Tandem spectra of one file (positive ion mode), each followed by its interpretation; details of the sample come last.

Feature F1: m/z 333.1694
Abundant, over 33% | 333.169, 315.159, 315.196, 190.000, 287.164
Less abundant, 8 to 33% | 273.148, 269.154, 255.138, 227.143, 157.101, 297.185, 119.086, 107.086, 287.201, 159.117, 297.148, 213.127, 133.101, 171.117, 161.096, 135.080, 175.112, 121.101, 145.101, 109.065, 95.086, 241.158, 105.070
Composition C19H25O5+; not identified further. (p = 1.00). Observed at 474 s.
Peak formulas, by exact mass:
95.086: C7H11+
105.070: C8H9+
107.086: C8H11+
109.065: C7H9O+
119.086: C9H11+
157.101: C12H13+
159.117: C12H15+
171.117: C13H15+
175.112: C12H15O+
213.127: C15H17O+
227.143: C16H19O+
241.158: C17H21O+
255.138: C17H19O2+
269.154: C18H21O2+
273.148: C17H21O3+
287.164: C18H23O3+
297.148: C19H21O3+
315.159: C19H23O4+
333.169: C19H25O5+ (precursor)

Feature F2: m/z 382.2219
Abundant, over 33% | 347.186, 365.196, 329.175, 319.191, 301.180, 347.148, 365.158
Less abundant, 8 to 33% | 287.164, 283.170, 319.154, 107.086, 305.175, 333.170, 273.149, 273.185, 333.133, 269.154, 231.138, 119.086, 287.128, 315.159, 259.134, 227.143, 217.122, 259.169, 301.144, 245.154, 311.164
Likely formula C20H28O6 ([M+NH4]+, ion C20H32NO6+). (p = 0.98). Observed at 465 s.
Peak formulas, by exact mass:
107.086: C8H11+
119.086: C9H11+
217.122: C14H17O2+
231.138: C15H19O2+
245.154: C16H21O2+
259.169: C17H23O2+
269.154: C18H21O2+
273.149: C17H21O3+
273.185: C18H25O2+
283.170: C19H23O2+
287.128: C17H19O4+
287.164: C18H23O3+
301.144: C18H21O4+
301.180: C19H25O3+
305.175: C18H25O4+
311.164: C20H23O3+
315.159: C19H23O4+
319.154: C18H23O5+
319.191: C19H27O4+
329.175: C20H25O4+
333.170: C19H25O5+
347.186: C20H27O5+
365.196: C20H29O6+

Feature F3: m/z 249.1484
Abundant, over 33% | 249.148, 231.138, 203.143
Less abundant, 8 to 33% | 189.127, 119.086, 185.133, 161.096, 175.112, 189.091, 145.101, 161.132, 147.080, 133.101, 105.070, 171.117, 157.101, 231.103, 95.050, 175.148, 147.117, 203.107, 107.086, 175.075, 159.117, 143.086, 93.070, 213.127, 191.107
Likely formula C15H20O3 ([M+H]+, ion C15H21O3+). Likely class: Prenol lipids. (p = 0.82). Observed at 462 s.
Peak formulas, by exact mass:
93.070: C7H9+
95.050: C6H7O+
105.070: C8H9+
107.086: C8H11+
119.086: C9H11+
143.086: C11H11+
147.080: C10H11O+
147.117: C11H15+
157.101: C12H13+
159.117: C12H15+
161.132: C12H17+
171.117: C13H15+
175.075: C11H11O2+
175.112: C12H15O+
175.148: C13H19+
185.133: C14H17+
189.091: C12H13O2+
189.127: C13H17O+
191.107: C12H15O2+
203.107: C13H15O2+
203.143: C14H19O+
213.127: C15H17O+
231.138: C15H19O2+
249.148: C15H21O3+ (precursor)

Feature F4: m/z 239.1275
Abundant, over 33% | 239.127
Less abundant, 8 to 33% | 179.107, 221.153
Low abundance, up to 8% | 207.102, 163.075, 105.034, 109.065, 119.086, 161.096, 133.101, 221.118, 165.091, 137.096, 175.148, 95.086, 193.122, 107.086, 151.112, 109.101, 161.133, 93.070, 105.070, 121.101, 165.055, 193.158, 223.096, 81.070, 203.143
Likely formula C13H18O4 ([M+H]+, ion C13H19O4+). (p = 0.91). Observed at 466 s.
Peak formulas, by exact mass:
81.070: C6H9+
93.070: C7H9+
95.086: C7H11+
105.034: C7H5O+
105.070: C8H9+
107.086: C8H11+
109.065: C7H9O+
109.101: C8H13+
119.086: C9H11+
137.096: C9H13O+
151.112: C10H15O+
161.133: C12H17+
163.075: C10H11O2+
165.055: C9H9O3+
165.091: C10H13O2+
179.107: C11H15O2+
193.122: C12H17O2+
207.102: C12H15O3+
221.118: C13H17O3+
223.096: C12H15O4+
239.127: C13H19O4+ (precursor)

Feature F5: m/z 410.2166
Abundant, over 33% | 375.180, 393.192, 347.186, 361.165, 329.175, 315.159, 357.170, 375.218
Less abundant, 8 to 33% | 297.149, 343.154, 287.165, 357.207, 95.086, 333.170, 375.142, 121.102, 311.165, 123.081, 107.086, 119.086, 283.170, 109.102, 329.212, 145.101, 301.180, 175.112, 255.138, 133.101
Likely formula C21H28O7 ([M+NH4]+, ion C21H32NO7+). (p = 0.98). Observed at 464 s.
Peak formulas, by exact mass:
95.086: C7H11+
107.086: C8H11+
109.102: C8H13+
119.086: C9H11+
175.112: C12H15O+
283.170: C19H23O2+
287.165: C18H23O3+
297.149: C19H21O3+
301.180: C19H25O3+
311.165: C20H23O3+
315.159: C19H23O4+
329.175: C20H25O4+
333.170: C19H25O5+
343.154: C20H23O5+
347.186: C20H27O5+
357.170: C21H25O5+
361.165: C20H25O6+
375.180: C21H27O6+
393.192: C21H29O7+

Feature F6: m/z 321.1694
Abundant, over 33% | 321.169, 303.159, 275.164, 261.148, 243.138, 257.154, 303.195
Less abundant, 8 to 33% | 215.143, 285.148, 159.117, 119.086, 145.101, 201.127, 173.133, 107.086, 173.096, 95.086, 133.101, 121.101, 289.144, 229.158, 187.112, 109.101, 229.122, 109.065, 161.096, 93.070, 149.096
Composition C18H25O5+; not identified further. (p = 1.00). Observed at 474 s.
Peak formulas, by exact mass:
93.070: C7H9+
95.086: C7H11+
107.086: C8H11+
109.065: C7H9O+
109.101: C8H13+
119.086: C9H11+
149.096: C10H13O+
159.117: C12H15+
173.133: C13H17+
187.112: C13H15O+
201.127: C14H17O+
215.143: C15H19O+
229.122: C15H17O2+
229.158: C16H21O+
243.138: C16H19O2+
257.154: C17H21O2+
261.148: C16H21O3+
275.164: C17H23O3+
285.148: C18H21O3+
289.144: C17H21O4+
303.159: C18H23O4+
321.169: C18H25O5+ (precursor)

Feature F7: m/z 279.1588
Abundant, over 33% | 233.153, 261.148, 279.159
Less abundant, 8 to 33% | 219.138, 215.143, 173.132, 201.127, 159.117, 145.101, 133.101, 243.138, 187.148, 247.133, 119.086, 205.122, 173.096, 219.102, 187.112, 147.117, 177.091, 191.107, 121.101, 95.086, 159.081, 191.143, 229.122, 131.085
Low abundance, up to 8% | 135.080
Likely formula C16H22O4 ([M+H]+, ion C16H23O4+). (p = 0.90). Observed at 467 s.
Peak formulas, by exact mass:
95.086: C7H11+
119.086: C9H11+
131.085: C10H11+
147.117: C11H15+
159.081: C11H11O+
159.117: C12H15+
173.132: C13H17+
177.091: C11H13O2+
187.112: C13H15O+
187.148: C14H19+
191.107: C12H15O2+
191.143: C13H19O+
201.127: C14H17O+
205.122: C13H17O2+
215.143: C15H19O+
219.102: C13H15O3+
219.138: C14H19O2+
229.122: C15H17O2+
233.153: C15H21O2+
243.138: C16H19O2+
247.133: C15H19O3+
261.148: C16H21O3+
279.159: C16H23O4+ (precursor)

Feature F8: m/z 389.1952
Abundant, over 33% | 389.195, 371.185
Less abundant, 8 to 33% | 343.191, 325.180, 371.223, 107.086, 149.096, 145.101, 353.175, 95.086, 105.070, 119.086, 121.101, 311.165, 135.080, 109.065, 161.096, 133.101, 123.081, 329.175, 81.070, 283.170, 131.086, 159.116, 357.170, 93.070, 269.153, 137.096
Composition C22H29O6+; not identified further. (p = 1.00). Observed at 476 s.
Peak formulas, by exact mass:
81.070: C6H9+
93.070: C7H9+
95.086: C7H11+
105.070: C8H9+
107.086: C8H11+
109.065: C7H9O+
119.086: C9H11+
131.086: C10H11+
137.096: C9H13O+
149.096: C10H13O+
159.116: C12H15+
269.153: C18H21O2+
283.170: C19H23O2+
311.165: C20H23O3+
325.180: C21H25O3+
329.175: C20H25O4+
343.191: C21H27O4+
353.175: C22H25O4+
357.170: C21H25O5+
371.185: C22H27O5+
389.195: C22H29O6+ (precursor)

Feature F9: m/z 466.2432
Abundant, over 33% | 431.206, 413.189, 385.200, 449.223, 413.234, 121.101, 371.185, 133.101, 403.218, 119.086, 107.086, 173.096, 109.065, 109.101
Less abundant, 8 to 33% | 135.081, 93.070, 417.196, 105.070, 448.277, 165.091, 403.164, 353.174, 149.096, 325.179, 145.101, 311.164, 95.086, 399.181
Likely formula C24H32O8 ([M+NH4]+, ion C24H36NO8+). (p = 0.94). Observed at 473 s.
Peak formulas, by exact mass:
93.070: C7H9+
95.086: C7H11+
105.070: C8H9+
107.086: C8H11+
109.065: C7H9O+
109.101: C8H13+
119.086: C9H11+
149.096: C10H13O+
165.091: C10H13O2+
325.179: C21H25O3+
353.174: C22H25O4+
371.185: C22H27O5+
399.181: C23H27O6+
431.206: C24H31O7+

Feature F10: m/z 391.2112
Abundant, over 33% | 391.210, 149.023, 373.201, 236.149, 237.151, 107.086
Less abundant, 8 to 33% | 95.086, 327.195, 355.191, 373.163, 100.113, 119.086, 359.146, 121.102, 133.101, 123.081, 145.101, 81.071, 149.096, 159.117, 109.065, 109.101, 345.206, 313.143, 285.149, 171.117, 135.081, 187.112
Likely formula C22H30O6 ([M+H]+, ion C22H31O6+). (p = 1.00). Observed at 471 s.
Peak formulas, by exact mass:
81.071: C6H9+
95.086: C7H11+
107.086: C8H11+
109.065: C7H9O+
109.101: C8H13+
119.086: C9H11+
149.023: C8H5O3+
149.096: C10H13O+
159.117: C12H15+
171.117: C13H15+
187.112: C13H15O+
285.149: C18H21O3+
313.143: C19H21O4+
327.195: C21H27O3+
345.206: C21H29O4+
355.191: C22H27O4+
373.201: C22H29O5+
391.210: C22H31O6+ (precursor)
Ranked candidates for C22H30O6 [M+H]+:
Neoquassin, COC1=CC(C)C2CC3OC(O)CC4C(C)=C(OC)C(=O)C(C2(C)C1=O)C34C 0.46
Picrasin D, COC1=CC(C)C2CC3OC(=O)CC4C(C)C5OCOC5C(C2(C)C1=O)C34C 0.04
none of these 0.50

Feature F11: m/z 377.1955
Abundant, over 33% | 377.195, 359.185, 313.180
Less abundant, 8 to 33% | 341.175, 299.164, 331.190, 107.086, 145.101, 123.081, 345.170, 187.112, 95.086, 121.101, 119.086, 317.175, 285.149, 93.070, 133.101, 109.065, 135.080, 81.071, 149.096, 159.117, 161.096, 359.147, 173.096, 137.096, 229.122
Composition C21H29O6+; not identified further. Likely class: Prenol lipids. (p = 1.00). Observed at 467 s.
Peak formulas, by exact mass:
81.071: C6H9+
93.070: C7H9+
95.086: C7H11+
107.086: C8H11+
109.065: C7H9O+
119.086: C9H11+
137.096: C9H13O+
149.096: C10H13O+
159.117: C12H15+
187.112: C13H15O+
229.122: C15H17O2+
285.149: C18H21O3+
299.164: C19H23O3+
313.180: C20H25O3+
317.175: C19H25O4+
331.190: C20H27O4+
341.175: C21H25O4+
345.170: C20H25O5+
359.185: C21H27O5+
377.195: C21H29O6+ (precursor)

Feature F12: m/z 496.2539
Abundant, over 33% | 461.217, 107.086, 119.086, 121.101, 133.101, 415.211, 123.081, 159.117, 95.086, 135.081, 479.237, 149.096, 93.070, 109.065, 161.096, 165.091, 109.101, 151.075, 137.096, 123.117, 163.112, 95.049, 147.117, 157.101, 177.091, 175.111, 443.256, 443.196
Likely formula C25H34O9 ([M+NH4]+, ion C25H38NO9+). (p = 0.97). Observed at 470 s.
Peak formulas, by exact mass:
93.070: C7H9+
95.049: C6H7O+
95.086: C7H11+
107.086: C8H11+
109.065: C7H9O+
109.101: C8H13+
119.086: C9H11+
123.117: C9H15+
137.096: C9H13O+
147.117: C11H15+
149.096: C10H13O+
151.075: C9H11O2+
157.101: C12H13+
159.117: C12H15+
163.112: C11H15O+
165.091: C10H13O2+
175.111: C12H15O+
177.091: C11H13O2+
415.211: C24H31O6+
461.217: C25H33O8+

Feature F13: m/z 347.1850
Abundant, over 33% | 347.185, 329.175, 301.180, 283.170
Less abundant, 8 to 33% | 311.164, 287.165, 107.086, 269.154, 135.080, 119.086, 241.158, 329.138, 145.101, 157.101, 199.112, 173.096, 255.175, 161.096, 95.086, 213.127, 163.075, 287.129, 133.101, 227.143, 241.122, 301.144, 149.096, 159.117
Composition C20H27O5+; not identified further. (p = 1.00). Observed at 472 s.
Peak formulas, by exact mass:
95.086: C7H11+
107.086: C8H11+
119.086: C9H11+
149.096: C10H13O+
157.101: C12H13+
159.117: C12H15+
163.075: C10H11O2+
199.112: C14H15O+
213.127: C15H17O+
227.143: C16H19O+
241.122: C16H17O2+
241.158: C17H21O+
255.175: C18H23O+
269.154: C18H21O2+
283.170: C19H23O2+
287.165: C18H23O3+
301.144: C18H21O4+
301.180: C19H25O3+
311.164: C20H23O3+
329.175: C20H25O4+
347.185: C20H27O5+ (precursor)

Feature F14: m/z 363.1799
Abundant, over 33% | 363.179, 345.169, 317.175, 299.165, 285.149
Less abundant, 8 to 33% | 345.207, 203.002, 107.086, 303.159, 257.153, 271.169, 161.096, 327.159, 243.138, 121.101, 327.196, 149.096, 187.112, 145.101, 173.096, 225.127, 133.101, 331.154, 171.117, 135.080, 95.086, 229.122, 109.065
Composition C20H27O6+; not identified further. (p = 1.00). Observed at 466 s.
Peak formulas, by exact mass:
95.086: C7H11+
107.086: C8H11+
109.065: C7H9O+
149.096: C10H13O+
171.117: C13H15+
187.112: C13H15O+
225.127: C16H17O+
229.122: C15H17O2+
243.138: C16H19O2+
257.153: C17H21O2+
271.169: C18H23O2+
285.149: C18H21O3+
299.165: C19H23O3+
303.159: C18H23O4+
317.175: C19H25O4+
327.159: C20H23O4+
331.154: C19H23O5+
345.169: C20H25O5+
363.179: C20H27O6+ (precursor)

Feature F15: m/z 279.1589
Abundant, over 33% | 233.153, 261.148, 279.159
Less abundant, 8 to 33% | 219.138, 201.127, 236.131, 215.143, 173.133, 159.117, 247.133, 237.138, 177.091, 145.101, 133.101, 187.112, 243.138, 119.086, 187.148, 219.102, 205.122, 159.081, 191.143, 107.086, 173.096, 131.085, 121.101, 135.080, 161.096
Likely formula C16H22O4 ([M+H]+, ion C16H23O4+). (p = 0.89). Observed at 473 s.
Peak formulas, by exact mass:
107.086: C8H11+
119.086: C9H11+
131.085: C10H11+
159.081: C11H11O+
159.117: C12H15+
173.133: C13H17+
177.091: C11H13O2+
187.112: C13H15O+
187.148: C14H19+
191.143: C13H19O+
201.127: C14H17O+
205.122: C13H17O2+
215.143: C15H19O+
219.102: C13H15O3+
219.138: C14H19O2+
233.153: C15H21O2+
243.138: C16H19O2+
247.133: C15H19O3+
261.148: C16H21O3+
279.159: C16H23O4+ (precursor)

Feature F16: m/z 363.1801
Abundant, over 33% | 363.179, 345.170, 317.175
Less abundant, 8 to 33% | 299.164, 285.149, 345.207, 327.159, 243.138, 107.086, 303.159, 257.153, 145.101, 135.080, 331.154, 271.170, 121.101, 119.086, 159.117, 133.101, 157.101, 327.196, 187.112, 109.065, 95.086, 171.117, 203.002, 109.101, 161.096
Composition C20H27O6+; not identified further. (p = 1.00). Observed at 472 s.
Peak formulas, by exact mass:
95.086: C7H11+
107.086: C8H11+
109.065: C7H9O+
109.101: C8H13+
119.086: C9H11+
157.101: C12H13+
159.117: C12H15+
171.117: C13H15+
187.112: C13H15O+
243.138: C16H19O2+
257.153: C17H21O2+
271.170: C18H23O2+
285.149: C18H21O3+
299.164: C19H23O3+
303.159: C18H23O4+
317.175: C19H25O4+
327.159: C20H23O4+
331.154: C19H23O5+
345.170: C20H25O5+
363.179: C20H27O6+ (precursor)

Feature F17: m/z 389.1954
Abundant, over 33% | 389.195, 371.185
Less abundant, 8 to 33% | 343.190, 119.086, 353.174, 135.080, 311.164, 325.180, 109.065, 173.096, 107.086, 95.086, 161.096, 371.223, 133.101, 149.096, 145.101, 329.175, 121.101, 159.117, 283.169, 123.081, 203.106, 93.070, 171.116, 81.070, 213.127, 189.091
Composition C22H29O6+; not identified further. (p = 1.00). Observed at 465 s.
Peak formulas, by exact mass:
81.070: C6H9+
93.070: C7H9+
95.086: C7H11+
107.086: C8H11+
109.065: C7H9O+
119.086: C9H11+
149.096: C10H13O+
159.117: C12H15+
171.116: C13H15+
189.091: C12H13O2+
203.106: C13H15O2+
213.127: C15H17O+
283.169: C19H23O2+
311.164: C20H23O3+
325.180: C21H25O3+
329.175: C20H25O4+
343.190: C21H27O4+
353.174: C22H25O4+
371.185: C22H27O5+
389.195: C22H29O6+ (precursor)

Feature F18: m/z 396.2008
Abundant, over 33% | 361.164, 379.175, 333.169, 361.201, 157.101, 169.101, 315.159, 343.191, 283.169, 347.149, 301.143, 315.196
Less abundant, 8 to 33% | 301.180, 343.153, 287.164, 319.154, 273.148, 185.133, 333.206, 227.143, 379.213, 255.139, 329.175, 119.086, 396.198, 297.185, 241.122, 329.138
Likely formula C20H26O7 ([M+NH4]+, ion C20H30NO7+). (p = 0.96). Observed at 470 s.
Peak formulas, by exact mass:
119.086: C9H11+
157.101: C12H13+
169.101: C13H13+
185.133: C14H17+
227.143: C16H19O+
255.139: C17H19O2+
273.148: C17H21O3+
283.169: C19H23O2+
287.164: C18H23O3+
301.143: C18H21O4+
301.180: C19H25O3+
315.159: C19H23O4+
319.154: C18H23O5+
329.138: C19H21O5+
333.169: C19H25O5+
343.153: C20H23O5+
347.149: C19H23O6+
361.164: C20H25O6+
379.175: C20H27O7+
396.198: C20H30NO7+ (precursor)

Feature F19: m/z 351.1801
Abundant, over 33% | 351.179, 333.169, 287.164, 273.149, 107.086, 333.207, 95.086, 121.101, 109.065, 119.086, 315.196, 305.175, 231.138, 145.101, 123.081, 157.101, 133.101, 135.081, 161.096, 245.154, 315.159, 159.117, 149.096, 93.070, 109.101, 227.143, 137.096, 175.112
Likely formula C19H26O6 ([M+H]+, ion C19H27O6+). (p = 0.89). Observed at 471 s.
Peak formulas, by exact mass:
93.070: C7H9+
95.086: C7H11+
107.086: C8H11+
109.065: C7H9O+
109.101: C8H13+
119.086: C9H11+
137.096: C9H13O+
149.096: C10H13O+
157.101: C12H13+
159.117: C12H15+
175.112: C12H15O+
227.143: C16H19O+
231.138: C15H19O2+
245.154: C16H21O2+
273.149: C17H21O3+
287.164: C18H23O3+
305.175: C18H25O4+
315.159: C19H23O4+
333.169: C19H25O5+
351.179: C19H27O6+ (precursor)

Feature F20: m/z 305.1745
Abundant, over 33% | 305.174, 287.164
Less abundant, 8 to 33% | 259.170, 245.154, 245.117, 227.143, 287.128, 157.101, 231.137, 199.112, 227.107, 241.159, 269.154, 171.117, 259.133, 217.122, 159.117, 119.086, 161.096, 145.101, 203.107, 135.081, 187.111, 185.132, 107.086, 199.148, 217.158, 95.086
Composition C18H25O4+; not identified further. (p = 1.00). Observed at 469 s.
Peak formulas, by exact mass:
95.086: C7H11+
107.086: C8H11+
119.086: C9H11+
157.101: C12H13+
159.117: C12H15+
171.117: C13H15+
185.132: C14H17+
187.111: C13H15O+
199.112: C14H15O+
199.148: C15H19+
203.107: C13H15O2+
217.122: C14H17O2+
217.158: C15H21O+
227.107: C15H15O2+
227.143: C16H19O+
231.137: C15H19O2+
241.159: C17H21O+
245.117: C15H17O3+
245.154: C16H21O2+
259.133: C16H19O3+
259.170: C17H23O2+
269.154: C18H21O2+
287.164: C18H23O3+
305.174: C18H25O4+ (precursor)

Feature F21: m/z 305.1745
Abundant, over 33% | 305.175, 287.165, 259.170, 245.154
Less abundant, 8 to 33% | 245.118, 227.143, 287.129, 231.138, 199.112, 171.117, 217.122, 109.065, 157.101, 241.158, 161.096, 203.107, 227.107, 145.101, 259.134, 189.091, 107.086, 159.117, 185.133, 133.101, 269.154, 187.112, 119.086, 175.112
Composition C18H25O4+; not identified further. (p = 1.00). Observed at 475 s.
Peak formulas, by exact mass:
107.086: C8H11+
109.065: C7H9O+
119.086: C9H11+
157.101: C12H13+
159.117: C12H15+
171.117: C13H15+
175.112: C12H15O+
185.133: C14H17+
187.112: C13H15O+
189.091: C12H13O2+
199.112: C14H15O+
203.107: C13H15O2+
217.122: C14H17O2+
227.107: C15H15O2+
227.143: C16H19O+
231.138: C15H19O2+
241.158: C17H21O+
245.118: C15H17O3+
245.154: C16H21O2+
259.134: C16H19O3+
259.170: C17H23O2+
269.154: C18H21O2+
287.165: C18H23O3+
305.175: C18H25O4+ (precursor)

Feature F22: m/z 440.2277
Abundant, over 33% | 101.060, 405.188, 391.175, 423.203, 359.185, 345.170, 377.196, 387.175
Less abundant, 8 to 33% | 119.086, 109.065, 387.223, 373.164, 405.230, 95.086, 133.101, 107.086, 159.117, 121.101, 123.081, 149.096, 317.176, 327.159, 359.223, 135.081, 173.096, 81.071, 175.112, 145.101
Likely formula C22H30O8 ([M+NH4]+, ion C22H34NO8+). (p = 0.95). Observed at 476 s.
Peak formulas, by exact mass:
81.071: C6H9+
95.086: C7H11+
101.060: C5H9O2+
107.086: C8H11+
109.065: C7H9O+
119.086: C9H11+
149.096: C10H13O+
159.117: C12H15+
175.112: C12H15O+
317.176: C19H25O4+
327.159: C20H23O4+
345.170: C20H25O5+
359.185: C21H27O5+
373.164: C21H25O6+
377.196: C21H29O6+
391.175: C21H27O7+
423.203: C22H31O8+

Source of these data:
Source given for the study: environmental samples
MS platform: Q Exactive
Preparation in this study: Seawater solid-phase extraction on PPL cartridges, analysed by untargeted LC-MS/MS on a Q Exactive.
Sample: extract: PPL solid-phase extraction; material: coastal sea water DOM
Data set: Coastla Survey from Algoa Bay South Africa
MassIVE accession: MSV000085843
